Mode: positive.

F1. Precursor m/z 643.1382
- 79.058, 0.042
- 84.085, 0.044
- 86.101, 0.074
- 92.053, 0.186 "C3H10NS+"
- 104.109, 0.074
- 108.047, 0.179
- 125.005, 0.057
- 154.065, 0.066
- 155.069, 0.054
- 156.015, 0.164
- 156.080, 0.230 "C11H10N+"
- 184.076, 0.287
- 185.078, 0.041
- 245.106, 0.057
- 311.085, 0.478
- 312.090, 0.069
- 313.079, 0.060
- 333.067, 1.000
- 334.066, 0.192
- 335.066, 0.042
- 337.167, 0.036
- 385.055, 0.052
Which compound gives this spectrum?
Composition C24H28N8NaO8S2+; not identified further. Retention time: 2.5 min.

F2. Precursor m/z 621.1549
- 79.058, 0.069
- 81.073, 0.088
- 84.085, 0.090
- 86.063, 0.104
- 86.100, 0.557
- 91.059, 0.087 "C4H11S+"
- 92.054, 0.188 "C3H10NS+"
- 97.068, 0.079
- 98.989, 0.074
- 104.111, 0.266
- 108.049, 0.283 "C3H10NOS+"
- 110.065, 0.060
- 111.048, 0.062
- 125.002, 0.341
- 129.073, 0.120 "C7H13S+"
- 156.015, 0.244
- 156.078, 0.361
- 157.085, 0.061
- 184.078, 1.000
- 185.078, 0.069
- 311.086, 0.653
- 312.085, 0.130
Best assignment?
Composition C24H29N8O8S2+; not identified further. Retention time: 2.5 min.
Structure candidates for C12H14N4O4S [2M+H]+, most likely first: Sulfadimethoxine, COc1cc(NS(=O)(=O)c2ccc(N)cc2)nc(OC)n1: 0.30 | sulphamoprine, COc1cc(OC)nc(NS(=O)(=O)c2ccc(N)cc2)n1: 0.29 | Sulfadoxine, COc1ncnc(NS(=O)(=O)c2ccc(N)cc2)c1OC: 0.10 | not listed: 0.31

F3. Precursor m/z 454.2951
- 81.074, 0.061
- 83.089, 0.026
- 85.104, 0.039
- 93.073, 0.018
- 95.088, 0.022
- 98.988, 0.140
- 109.106, 0.027
- 117.000, 0.019
- 124.018, 0.015
- 137.138, 0.016
- 155.012, 0.051
- 173.025, 0.017
- 184.077, 0.019
- 239.243, 0.049
- 282.282, 0.248
- 283.289, 0.054
- 313.277, 1.000
- 314.280, 0.189
- 315.282, 0.027
- 393.245, 0.025
- 436.286, 0.069 "C21H43NO6P+ loss of H2O"
- 454.295, 0.214 "precursor"
What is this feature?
[M+H]+ of LPE 16:0, C21H44NO7P (rule-based lipid annotation). The spectrum gives chain length, not branching or attachment site. Retention time: 3.0 min.

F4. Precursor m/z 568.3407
- 79.058, 0.021
- 81.076, 0.026
- 86.101, 0.543
- 87.103, 0.035
- 91.057, 0.045
- 93.075, 0.022
- 95.089, 0.019
- 98.064, 0.014
- 98.989, 0.097
- 104.110, 0.328
- 105.113, 0.024
- 106.114, 0.011
- 117.075, 0.022
- 125.003, 0.521
- 126.008, 0.017
- 127.008, 0.012
- 143.013, 0.021
- 166.066, 0.017 "C12H8N+"
- 184.077, 1.000
- 185.080, 0.043
- 186.080, 0.018
- 568.339, 0.048 "precursor"
Best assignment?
[M+H]+ of LPC 22:6, C30H50NO7P; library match, given at the level the spectrum supports. Retention time: 3.0 min.

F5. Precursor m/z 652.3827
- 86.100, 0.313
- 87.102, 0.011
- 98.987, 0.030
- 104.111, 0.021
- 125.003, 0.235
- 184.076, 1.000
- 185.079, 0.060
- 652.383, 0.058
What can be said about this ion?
Ion formula probably C31H59NO11P+. Retention time: 3.0 min.

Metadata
Sample origin: Mus musculus
Instrument: maXis
Preparation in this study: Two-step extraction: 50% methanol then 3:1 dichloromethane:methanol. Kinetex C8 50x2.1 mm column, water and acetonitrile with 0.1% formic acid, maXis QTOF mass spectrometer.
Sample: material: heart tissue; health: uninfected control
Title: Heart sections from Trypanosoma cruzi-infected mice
